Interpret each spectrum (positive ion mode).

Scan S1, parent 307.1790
<mz>105.0679</mz><i>1</i> | <mz>123.1153</mz><i>1</i> | <mz>131.0864</mz><i>2</i> = C10H11+ | <mz>146.1098</mz><i>4</i> | <mz>147.0561</mz><i>6</i> = C8H7N2O+ | <mz>161.1319</mz><i>48</i> = C12H17+ | <mz>162.1335</mz><i>6</i> | <mz>271.1044</mz><i>1</i> | <mz>305.1511</mz><i>1</i> | <mz>307.1789</mz><i>100</i> = precursor
[M+H]+ of Fenazaquin (C20H22N2O); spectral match. c1(CCOc2ncnc3ccccc23)ccc(C(C)(C)C)cc1. Belongs to Diazanaphthalenes. Eluted at 8.3 min.

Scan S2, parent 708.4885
<mz>89.0594</mz><i>9</i> = C4H9O2+ | <mz>121.0636</mz><i>6</i> = C8H9O+ | <mz>133.0855</mz><i>10</i> = C6H13O3+ | <mz>149.0957</mz><i>3</i> = C10H13O+ | <mz>177.1109</mz><i>7</i> = C8H17O4+ | <mz>209.1217</mz><i>3</i> | <mz>233.1880</mz><i>21</i> = C16H25O+ | <mz>234.1916</mz><i>4</i> | <mz>277.2162</mz><i>13</i> = C18H29O2+ | <mz>278.2183</mz><i>3</i> | <mz>691.4608</mz><i>19</i> = C36H67O12+ (NH3 lost) | <mz>692.4672</mz><i>17</i> | <mz>706.4664</mz><i>3</i> | <mz>708.4893</mz><i>100</i> = precursor
Ion C36H70NO12+, likely [M+NH4]+ of C36H66O12; structure open. (p = 0.93). Eluted at 8.6 min.
Structure candidates for C36H66O12 [M+NH4]+, most likely first: Octoxynol-11, CC(C)(C)CC(C)(C)c1ccc(OCCOCCOCCOCCOCCOCCOCCOCCOCCOCCOCCO)cc1 0.51 | CCCCCCCCc1ccc(OCCOCCOCCOCCOCCOCCOCCOCCOCCOCCOCCO)cc1 0.11 | none of these 0.38

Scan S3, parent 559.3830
<mz>133.0838</mz><i>40</i> | <mz>165.0920</mz><i>46</i> = C10H13O2+ | <mz>177.1112</mz><i>100</i> = C8H17O4+ | <mz>221.1370</mz><i>23</i> = C10H21O5+ | <mz>233.1902</mz><i>28</i> = C16H25O+ | <mz>277.2078</mz><i>32</i> | <mz>318.9674</mz><i>16</i> | <mz>321.2393</mz><i>32</i> = C20H33O3+ | <mz>341.2000</mz><i>24</i> | <mz>437.1282</mz><i>19</i> | <mz>447.2551</mz><i>51</i> = C22H39O9+ | <mz>513.7419</mz><i>16</i> | <mz>518.2666</mz><i>22</i> | <mz>559.3828</mz><i>67</i> = precursor
The ion is C30H55O9+. This ion alone may not settle the call. (p = 0.94). Eluted at 8.8 min.

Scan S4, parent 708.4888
<mz>89.0591</mz><i>7</i> = C4H9O2+ | <mz>119.0779</mz><i>3</i> | <mz>121.0628</mz><i>6</i> = C8H9O+ | <mz>133.0857</mz><i>8</i> = C6H13O3+ | <mz>147.0795</mz><i>8</i> = C10H11O+ | <mz>165.0874</mz><i>9</i> | <mz>233.1891</mz><i>21</i> = C16H25O+ | <mz>234.1911</mz><i>7</i> | <mz>277.2185</mz><i>11</i> | <mz>321.2467</mz><i>3</i> | <mz>579.3530</mz><i>3</i> | <mz>691.4617</mz><i>9</i> = C36H67O12+ (NH3 lost) | <mz>692.4583</mz><i>4</i> = C35H66NO12+ (CH4 lost) | <mz>708.4893</mz><i>100</i> = precursor
Ion C36H70NO12+, likely [M+NH4]+ of C36H66O12; structure open. (p = 0.92). Eluted at 8.1 min.
Structure candidates for C36H66O12 [M+NH4]+, most likely first: Octoxynol-11, CC(C)(C)CC(C)(C)c1ccc(OCCOCCOCCOCCOCCOCCOCCOCCOCCOCCOCCO)cc1 0.51 | CCCCCCCCc1ccc(OCCOCCOCCOCCOCCOCCOCCOCCOCCOCCOCCO)cc1 0.11 | none of these 0.38

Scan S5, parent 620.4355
<mz>89.0598</mz><i>10</i> = C4H9O2+ | <mz>121.0629</mz><i>5</i> = C8H9O+ | <mz>133.0827</mz><i>12</i> | <mz>147.0776</mz><i>3</i> | <mz>165.0862</mz><i>2</i> | <mz>177.1143</mz><i>5</i> | <mz>209.1136</mz><i>3</i> | <mz>217.1714</mz><i>2</i> | <mz>233.1888</mz><i>15</i> = C16H25O+ | <mz>277.2143</mz><i>10</i> = C18H29O2+ | <mz>603.4062</mz><i>22</i> = C32H59O10+ (NH3 lost) | <mz>604.4109</mz><i>11</i> | <mz>605.4158</mz><i>3</i> | <mz>620.4362</mz><i>100</i> = precursor
The ion is C32H62NO10+. Likely class: Benzene and substituted derivatives. (p = 0.99). Eluted at 9.1 min.

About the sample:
Source: Citrus sinensis
MS platform: maXis 4G
Material: leaf
Extract: ethanol (100%)
Dataset: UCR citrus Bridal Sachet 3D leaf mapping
